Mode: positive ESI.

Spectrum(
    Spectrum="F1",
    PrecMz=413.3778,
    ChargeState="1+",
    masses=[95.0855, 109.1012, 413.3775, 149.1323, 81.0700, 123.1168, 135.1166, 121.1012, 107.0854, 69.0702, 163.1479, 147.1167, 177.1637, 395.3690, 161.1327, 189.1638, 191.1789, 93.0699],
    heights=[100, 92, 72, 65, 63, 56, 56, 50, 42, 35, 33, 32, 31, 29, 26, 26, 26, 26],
    ann=["C7H11+", "C8H13+", "C29H49O+ precursor", "C11H17+", "C6H9+", "C9H15+", "C10H15+", "", "C8H11+", "C5H9+", "C12H19+", "C11H15+", "C13H21+", "", "C12H17+", "C14H21+", "C14H23+", "C7H9+"]
)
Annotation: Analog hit: 24(S)-hydroxycholesterol | CC(C)C(O)CCC(C)C1CCC2C3CC=C4CC(O)CCC4(C)C3CCC12C | [M+H-H2O]+ | delta +28.0313 | +C2H4. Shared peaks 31, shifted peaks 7. Ion formula C29H49O+. The link is tentative. RT = 477 s

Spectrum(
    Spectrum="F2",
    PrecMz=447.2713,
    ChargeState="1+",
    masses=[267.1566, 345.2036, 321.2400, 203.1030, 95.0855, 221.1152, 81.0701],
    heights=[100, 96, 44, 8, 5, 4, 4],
    ann=["C13H24NaO4+", "C19H30NaO4+", "C18H34NaO3+", "", "C7H11+", "C11H18NaO3+", "C6H9+"]
)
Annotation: Ion C24H40NaO6+, likely [M+Na]+ of C24H40O6; structure open. RT = 481 s.
Chance of each structure for C24H40O6 [M+Na]+: CCC(C)C(=O)OC1CC(C)CC2C=CC(C)C(CCC(O)CC(O)CC(=O)O)C21: 14%; C=CC(C)C(CCC(O)CC(O)CC(=O)O)C1C(C)=CCCC1OC(=O)C(C)CC: 6%; CCC(C)C(=O)OC1CCCC2C=CC(C)C(CCC(O)CC(O)CC(=O)OC)C21: 5%; CCC(C)C(=O)OC1CC(C)(C)OC2CCC(C)C(CCC3CC(O)CC(=O)O3)C12: 4%; CC(C)(C)C(=O)OCC1(CO)CC(=CCCCCCCCOC2CCCC2)C(=O)O1: 3%; none of these: 68%

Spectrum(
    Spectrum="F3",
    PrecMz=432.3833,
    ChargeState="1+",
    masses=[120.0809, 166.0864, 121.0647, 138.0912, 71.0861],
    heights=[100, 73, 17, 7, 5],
    ann=["C8H10N+", "C9H12NO2+", "C8H9O+", "C8H12NO+", "C5H11+"]
)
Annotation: Ion C28H50NO2+, likely [M+H]+ of C28H49NO2; structure open. Likely class: Carboxylic acids and derivatives. RT = 527 s.
Chance of each structure for C28H49NO2 [M+H]+: CCCCCCCCCCCCCCCCCCCNC(Cc1ccccc1)C(=O)O (in silico): 18%; nonadecyl (2S)-2-amino-3-phenylpropanoate, CCCCCCCCCCCCCCCCCCCOC(=O)C(N)Cc1ccccc1: 7%; nonadecan-10-yl (2S)-2-amino-3-phenylpropanoate, CCCCCCCCCC(CCCCCCCCC)OC(=O)C(N)Cc1ccccc1: 3%; CCCCCCCCCCCCCCCCCC(C)NC(Cc1ccccc1)C(=O)O (in silico): 3%; none of these: 69%

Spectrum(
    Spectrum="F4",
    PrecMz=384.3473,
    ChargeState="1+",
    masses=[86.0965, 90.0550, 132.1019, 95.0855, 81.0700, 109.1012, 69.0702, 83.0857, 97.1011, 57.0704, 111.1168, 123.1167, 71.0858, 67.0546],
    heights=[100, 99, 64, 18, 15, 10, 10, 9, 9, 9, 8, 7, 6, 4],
    ann=["C5H12N+", "C3H8NO2+", "C6H14NO2+", "C7H11+", "C6H9+", "C8H13+", "C5H9+", "C6H11+", "C7H13+", "C4H9+", "C8H15+", "C9H15+", "C5H11+", "C5H7+"]
)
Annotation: Ion C23H46NO3+, likely [M+H]+ of C23H45NO3; structure open. RT = 508 s

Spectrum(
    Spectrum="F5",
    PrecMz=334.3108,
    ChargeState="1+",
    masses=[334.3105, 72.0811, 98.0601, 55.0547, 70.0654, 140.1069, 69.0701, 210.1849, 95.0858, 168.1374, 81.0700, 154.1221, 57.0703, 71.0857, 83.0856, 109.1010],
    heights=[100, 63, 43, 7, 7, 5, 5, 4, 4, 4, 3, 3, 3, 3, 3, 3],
    ann=["C22H40NO+ precursor", "C4H10N+", "C5H8NO+", "C4H7+", "C4H8N+", "C8H14NO+", "C5H9+", "C13H24NO+", "C7H11+", "C10H18NO+", "C6H9+", "C9H16NO+", "C4H9+", "C5H11+", "C6H11+", "C8H13+"]
)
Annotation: Ion formula C22H40NO+; adduct and structure open. RT = 513 s

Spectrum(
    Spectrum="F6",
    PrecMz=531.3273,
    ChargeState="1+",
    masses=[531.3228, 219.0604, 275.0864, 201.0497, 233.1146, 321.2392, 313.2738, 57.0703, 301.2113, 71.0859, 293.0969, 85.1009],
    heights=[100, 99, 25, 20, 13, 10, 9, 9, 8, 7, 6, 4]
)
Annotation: Unknown. RT = 498 s

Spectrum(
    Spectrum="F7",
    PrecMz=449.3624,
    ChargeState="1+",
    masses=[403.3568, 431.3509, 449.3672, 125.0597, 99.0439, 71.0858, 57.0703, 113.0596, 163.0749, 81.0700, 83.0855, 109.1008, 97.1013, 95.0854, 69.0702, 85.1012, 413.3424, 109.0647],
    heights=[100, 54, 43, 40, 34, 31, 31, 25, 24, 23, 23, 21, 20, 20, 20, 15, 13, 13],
    ann=["C27H47O2+ loss of CH2O2", "C28H47O3+ loss of H2O", "C28H49O4+ precursor", "C7H9O2+", "C5H7O2+", "C5H11+", "C4H9+", "C6H9O2+", "C10H11O2+", "C6H9+", "C6H11+", "C8H13+", "C7H13+", "C7H11+", "C5H9+", "C6H13+", "C28H45O2+ loss of 2 H2O", "C7H9O+"]
)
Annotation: Ion formula C28H49O4+; adduct and structure open. RT = 546 s

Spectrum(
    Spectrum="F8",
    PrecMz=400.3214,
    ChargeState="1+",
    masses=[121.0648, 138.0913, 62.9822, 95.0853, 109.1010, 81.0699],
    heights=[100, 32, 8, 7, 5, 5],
    ann=["C8H9O+", "C8H12NO+", "", "C7H11+", "C8H13+", "C6H9+"]
)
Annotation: Ion C26H42NO2+, likely [M+H]+ of C26H41NO2; structure open. RT = 467 s

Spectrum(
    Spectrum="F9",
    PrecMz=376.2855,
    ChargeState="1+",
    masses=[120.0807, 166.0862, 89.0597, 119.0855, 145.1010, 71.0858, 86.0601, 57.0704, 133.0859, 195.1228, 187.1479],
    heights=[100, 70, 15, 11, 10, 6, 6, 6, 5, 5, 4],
    ann=["C8H10N+", "C9H12NO2+", "", "", "", "C5H11+", "", "C4H9+", "", "", ""]
)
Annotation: Tentative: N-Tetradecanoylphenylalanine (C23H37NO3, [M+H]+), c1ccccc1CC(NC(=O)CCCCCCCCCCCCC)C(=O)O, or a close isomer. Chain isomers are possible. RT = 454 s

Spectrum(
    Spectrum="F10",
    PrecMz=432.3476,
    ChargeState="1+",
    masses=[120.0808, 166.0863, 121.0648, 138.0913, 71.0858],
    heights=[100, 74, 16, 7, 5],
    ann=["C8H10N+", "C9H12NO2+", "", "", "C5H11+"]
)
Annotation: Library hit: C(CCCCCCCCCCCCCCC)CC(=O)NC(Cc1ccccc1)C(=O)O; C27H45NO3; [M+H]+. The spectrum does not place double bonds or branches. RT = 526 s

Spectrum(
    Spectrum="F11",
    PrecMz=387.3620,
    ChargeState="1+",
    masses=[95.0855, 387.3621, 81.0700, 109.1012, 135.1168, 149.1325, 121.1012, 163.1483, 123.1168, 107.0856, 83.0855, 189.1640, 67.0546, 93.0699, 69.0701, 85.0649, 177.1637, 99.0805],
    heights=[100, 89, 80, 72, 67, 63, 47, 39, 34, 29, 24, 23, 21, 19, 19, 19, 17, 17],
    ann=["C7H11+", "C27H47O+ precursor", "C6H9+", "C8H13+", "C10H15+", "C11H17+", "", "C12H19+", "C9H15+", "C8H11+", "C6H11+", "C14H21+", "C5H7+", "C7H9+", "C5H9+", "C5H9O+", "C13H21+", "C6H11O+"]
)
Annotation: Ion formula C27H47O+; adduct and structure open. Likely class: Steroids and steroid derivatives. RT = 501 s.
Chance of each structure for C27H46O [M+H]+: CC(CO)CC=CC(C)C1CCC2C3CCC4CCCCC4(C)C3CCC12C: 11%; Cholestan-3-One, CC(C)CCCC(C)C1CCC2C3CCC4CC(=O)CCC4(C)C3CCC12C: 8%; CCCC(=O)CCC(C)C1CCC2C3CCC4CCCCC4(C)C3CCC12C: 4%; none of these: 77%

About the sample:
Source given for the study: environmental samples
Instrument: Q Exactive
Study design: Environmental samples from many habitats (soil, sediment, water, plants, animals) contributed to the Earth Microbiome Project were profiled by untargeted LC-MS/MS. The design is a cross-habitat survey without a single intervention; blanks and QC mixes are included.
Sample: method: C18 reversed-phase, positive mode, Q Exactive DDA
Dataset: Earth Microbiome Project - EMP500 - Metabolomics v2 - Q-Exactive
